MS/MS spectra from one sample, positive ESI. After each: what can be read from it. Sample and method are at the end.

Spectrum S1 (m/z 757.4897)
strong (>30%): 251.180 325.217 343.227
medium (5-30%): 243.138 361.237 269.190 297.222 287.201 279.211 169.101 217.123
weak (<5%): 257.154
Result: The ion is C44H69O10+. Likely class: Steroids and steroid derivatives. Estimated probability 0.92. Retention time: 204 s.
Peak formulas, by exact mass: m/z 361.237 C22H33O4+; m/z 343.227 C22H31O3+; m/z 325.217 C22H29O2+; m/z 297.222 C21H29O+; m/z 287.201 C19H27O2+; m/z 279.211 C21H27+; m/z 269.190 C19H25O+; m/z 257.154 C17H21O2+; m/z 251.180 C19H23+; m/z 243.138 C16H19O2+; m/z 217.123 C14H17O2+; m/z 169.101 C13H13+
Ranked candidates for C22H34O5 [2M+H]+: CC(C(=O)O)C1CCC2C3C(O)CC4CC(O)CCC4(C)C3CC(=O)C12C, p=14%; CC(C(=O)O)C1CCC2C3C(=O)CC4CC(O)CCC4(C)C3C(O)CC12C, p=3%; not listed, p=83%

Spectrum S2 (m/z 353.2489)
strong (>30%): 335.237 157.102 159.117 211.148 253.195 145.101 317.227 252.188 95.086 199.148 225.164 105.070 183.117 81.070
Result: No annotation. Retention time: 204 s.

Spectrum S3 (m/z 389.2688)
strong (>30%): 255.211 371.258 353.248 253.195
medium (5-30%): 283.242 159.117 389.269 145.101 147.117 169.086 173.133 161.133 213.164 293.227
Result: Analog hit: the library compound | CC(C(O)CC(=O)O)C1CCC2C3C(O)CC4CC(O)CCC4(C)C3CCC12C | [M+H-H2O]+ | delta -2.0157 | -H2. That gives C24H37O4+. Treat the relationship as a lead only. Retention time: 205 s.
Peak formulas, by exact mass: m/z 389.269 precursor; m/z 371.258 C24H35O3+; m/z 353.248 C24H33O2+; m/z 293.227 C22H29+; m/z 283.242 C21H31+; m/z 255.211 C19H27+; m/z 253.195 C19H25+; m/z 213.164 C16H21+; m/z 173.133 C13H17+; m/z 169.086 C9H13O3+; m/z 161.133 C12H17+; m/z 159.117 C12H15+; m/z 147.117 C11H15+; m/z 145.101 C11H13+

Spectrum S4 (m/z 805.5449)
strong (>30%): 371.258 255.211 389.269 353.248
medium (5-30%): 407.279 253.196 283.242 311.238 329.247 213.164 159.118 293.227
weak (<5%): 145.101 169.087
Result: No confident match or formula. Retention time: 206 s.

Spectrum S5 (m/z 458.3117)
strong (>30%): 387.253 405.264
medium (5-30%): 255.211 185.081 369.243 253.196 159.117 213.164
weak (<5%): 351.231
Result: Ion C24H44NO7+, likely [M+NH4]+ of C24H40O7; structure open. Likely class: Steroids and steroid derivatives. Estimated probability 0.98. Retention time: 206 s.
Peak formulas, by exact mass: m/z 405.264 C24H37O5+; m/z 387.253 C24H35O4+; m/z 369.243 C24H33O3+; m/z 213.164 C16H21+; m/z 185.081 C9H13O4+; m/z 159.117 C12H15+
Ranked candidates for C24H40O7 [M+NH4]+: CC(C(O)C(O)C(=O)O)C1CCC2C3C(O)CC4CC(O)CCC4(C)C3CC(O)C12C (in silico), p=11%; CC12CCC(O)CC1CC(O)C1C2CCC2(C)C(C(CO)C(O)C(O)C(=O)O)CCC12 (in silico), p=3%; not listed, p=86%

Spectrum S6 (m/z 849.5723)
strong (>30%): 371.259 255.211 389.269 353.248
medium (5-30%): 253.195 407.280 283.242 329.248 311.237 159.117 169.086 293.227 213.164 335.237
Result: The ion is C48H81O12+. Likely class: Steroids and steroid derivatives. Estimated probability 0.96. Retention time: 206 s.
Peak formulas, by exact mass: m/z 407.280 C24H39O5+; m/z 389.269 C24H37O4+; m/z 371.259 C24H35O3+; m/z 353.248 C24H33O2+; m/z 335.237 C24H31O+; m/z 329.248 C22H33O2+; m/z 311.237 C22H31O+; m/z 293.227 C22H29+; m/z 283.242 C21H31+; m/z 255.211 C19H27+; m/z 253.195 C19H25+; m/z 213.164 C16H21+; m/z 169.086 C9H13O3+; m/z 159.117 C12H15+

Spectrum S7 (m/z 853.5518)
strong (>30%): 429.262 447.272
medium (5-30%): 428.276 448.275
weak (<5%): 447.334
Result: No confident match or formula. Retention time: 207 s.

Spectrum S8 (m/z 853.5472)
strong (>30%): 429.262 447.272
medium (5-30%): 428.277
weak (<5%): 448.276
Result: No confident match or formula. Retention time: 207 s.

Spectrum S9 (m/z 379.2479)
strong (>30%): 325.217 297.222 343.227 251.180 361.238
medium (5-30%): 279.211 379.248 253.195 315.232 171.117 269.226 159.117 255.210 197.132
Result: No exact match. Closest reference: 3a-7,12-diketo-cholanic-acid, CC(CCC(=O)O)C1CCC2C3C(=O)CC4CC(O)CCC4(C)C3CC(=O)C12C ([M+H]+ 405.2636), shifted by -26.0157 (-C2H2). So [M+H]+ of C22H34O5. The link is tentative. Retention time: 209 s.
Peak formulas, by exact mass: m/z 379.248 precursor; m/z 361.238 C22H33O4+; m/z 343.227 C22H31O3+; m/z 325.217 C22H29O2+; m/z 315.232 C21H31O2+; m/z 297.222 C21H29O+; m/z 279.211 C21H27+; m/z 197.132 C15H17+; m/z 171.117 C13H15+; m/z 159.117 C12H15+

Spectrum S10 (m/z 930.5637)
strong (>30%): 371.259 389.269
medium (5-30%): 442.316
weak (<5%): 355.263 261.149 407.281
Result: No annotation. Retention time: 209 s.

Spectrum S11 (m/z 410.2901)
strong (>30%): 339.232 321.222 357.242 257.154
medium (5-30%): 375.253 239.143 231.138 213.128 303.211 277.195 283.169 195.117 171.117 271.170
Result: Ion C23H40NO5+, likely [M+NH4]+ of C23H36O5; structure open. Likely class: Steroids and steroid derivatives. Estimated probability 0.98. Retention time: 210 s.
Peak formulas, by exact mass: m/z 375.253 C23H35O4+; m/z 357.242 C23H33O3+; m/z 339.232 C23H31O2+; m/z 321.222 C23H29O+; m/z 277.195 C21H25+; m/z 213.128 C15H17O+; m/z 195.117 C15H15+; m/z 171.117 C13H15+
Ranked candidates for C23H36O5 [M+NH4]+: CC(CC(=O)O)C1CCC2C3C(=O)CC4CC(O)CCC4(C)C3CC(O)C12C, p=48%; CC12CCC(O)CC1CC(=O)C1C2CC(O)C2(C)C(CCCC(=O)O)CCC12, p=5%; CC(CCC(=O)O)C1CCC2C3C(O)CC4CC(O)CCC4(C)C3CC3OC312, p=4%; not listed, p=43%

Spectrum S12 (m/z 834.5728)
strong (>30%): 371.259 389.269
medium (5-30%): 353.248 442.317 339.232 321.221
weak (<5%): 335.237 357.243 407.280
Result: Unknown. Retention time: 211 s.

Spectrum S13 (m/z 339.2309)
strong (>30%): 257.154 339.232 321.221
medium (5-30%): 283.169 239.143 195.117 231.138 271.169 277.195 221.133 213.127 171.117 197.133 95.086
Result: Tentative composition C23H31O2+. Estimated probability 0.81. Retention time: 211 s.
Peak formulas, by exact mass: m/z 339.232 precursor; m/z 321.221 C23H29O+; m/z 283.169 C19H23O2+; m/z 277.195 C21H25+; m/z 271.169 C18H23O2+; m/z 257.154 C17H21O2+; m/z 239.143 C17H19O+; m/z 231.138 C15H19O2+; m/z 221.133 C17H17+; m/z 213.127 C15H17O+; m/z 197.133 C15H17+; m/z 195.117 C15H15+; m/z 171.117 C13H15+; m/z 95.086 C7H11+

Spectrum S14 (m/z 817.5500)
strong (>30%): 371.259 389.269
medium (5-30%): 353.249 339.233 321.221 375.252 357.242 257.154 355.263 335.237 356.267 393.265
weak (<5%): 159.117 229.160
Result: Not annotated. Retention time: 212 s.

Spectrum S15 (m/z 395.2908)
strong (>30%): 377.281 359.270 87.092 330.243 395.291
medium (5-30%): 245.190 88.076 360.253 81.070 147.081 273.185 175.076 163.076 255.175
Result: Ion C22H39N2O4+, likely [M+H]+ of C22H38N2O4; structure open. Estimated probability 0.80. Retention time: 213 s.
Peak formulas, by exact mass: m/z 395.291 precursor; m/z 377.281 C22H37N2O3+; m/z 360.253 C22H34NO3+; m/z 359.270 C22H35N2O2+; m/z 330.243 C21H32NO2+; m/z 245.190 C17H25O+; m/z 175.076 C11H11O2+; m/z 163.076 C10H11O2+; m/z 147.081 C10H11O+; m/z 88.076 C4H10NO+; m/z 87.092 C4H11N2+; m/z 81.070 C6H9+

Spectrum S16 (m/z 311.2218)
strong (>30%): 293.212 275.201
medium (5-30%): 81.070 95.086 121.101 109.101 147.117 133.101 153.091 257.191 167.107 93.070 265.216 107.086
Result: The ion is C18H31O4+. Estimated probability 1.00. Retention time: 213 s.
Peak formulas, by exact mass: m/z 293.212 C18H29O3+; m/z 275.201 C18H27O2+; m/z 265.216 C17H29O2+; m/z 257.191 C18H25O+; m/z 167.107 C10H15O2+; m/z 153.091 C9H13O2+; m/z 147.117 C11H15+; m/z 133.101 C10H13+; m/z 121.101 C9H13+; m/z 109.101 C8H13+; m/z 107.086 C8H11+; m/z 95.086 C7H11+; m/z 93.070 C7H9+; m/z 81.070 C6H9+

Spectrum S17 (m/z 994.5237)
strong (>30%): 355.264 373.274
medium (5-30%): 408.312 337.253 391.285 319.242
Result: No annotation. Retention time: 213 s.

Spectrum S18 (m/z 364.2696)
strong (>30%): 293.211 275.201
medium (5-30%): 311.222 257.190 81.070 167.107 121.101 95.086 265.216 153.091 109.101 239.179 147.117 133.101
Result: Ion C18H38NO6+, likely [M+NH4]+ of C18H34O6; structure open. Likely class: Fatty Acyls. Estimated probability 0.99. Retention time: 213 s.
Peak formulas, by exact mass: m/z 311.222 C18H31O4+; m/z 293.211 C18H29O3+; m/z 275.201 C18H27O2+; m/z 265.216 C17H29O2+; m/z 167.107 C10H15O2+; m/z 153.091 C9H13O2+; m/z 147.117 C11H15+; m/z 133.101 C10H13+; m/z 121.101 C9H13+; m/z 109.101 C8H13+; m/z 95.086 C7H11+; m/z 81.070 C6H9+
Ranked candidates for C18H34O6 [M+NH4]+: Phloionic acid, O=C(O)CCCCCCCC(O)C(O)CCCCCCCC(=O)O, p=30%; not listed, p=70%

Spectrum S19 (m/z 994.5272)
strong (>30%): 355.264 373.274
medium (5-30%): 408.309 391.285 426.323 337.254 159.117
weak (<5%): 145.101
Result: Unassigned. Retention time: 214 s.

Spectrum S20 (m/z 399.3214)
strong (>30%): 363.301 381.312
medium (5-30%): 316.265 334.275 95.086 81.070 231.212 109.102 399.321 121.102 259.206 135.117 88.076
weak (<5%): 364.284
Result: Ion C22H43N2O4+, likely [M+H]+ of C22H42N2O4; structure open. Estimated probability 0.77. Retention time: 216 s.
Peak formulas, by exact mass: m/z 399.321 precursor; m/z 381.312 C22H41N2O3+; m/z 363.301 C22H39N2O2+; m/z 334.275 C21H36NO2+; m/z 135.117 C10H15+; m/z 121.102 C9H13+; m/z 109.102 C8H13+; m/z 95.086 C7H11+; m/z 88.076 C4H10NO+; m/z 81.070 C6H9+

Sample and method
Source: Mus musculus
MS platform: Q Exactive
Method: LC-MS/MS positive mode, Q Exactive, C18
Material: feces
Extract: 50% methanol in water
Data set: Sex differences in HCC mouse fecal
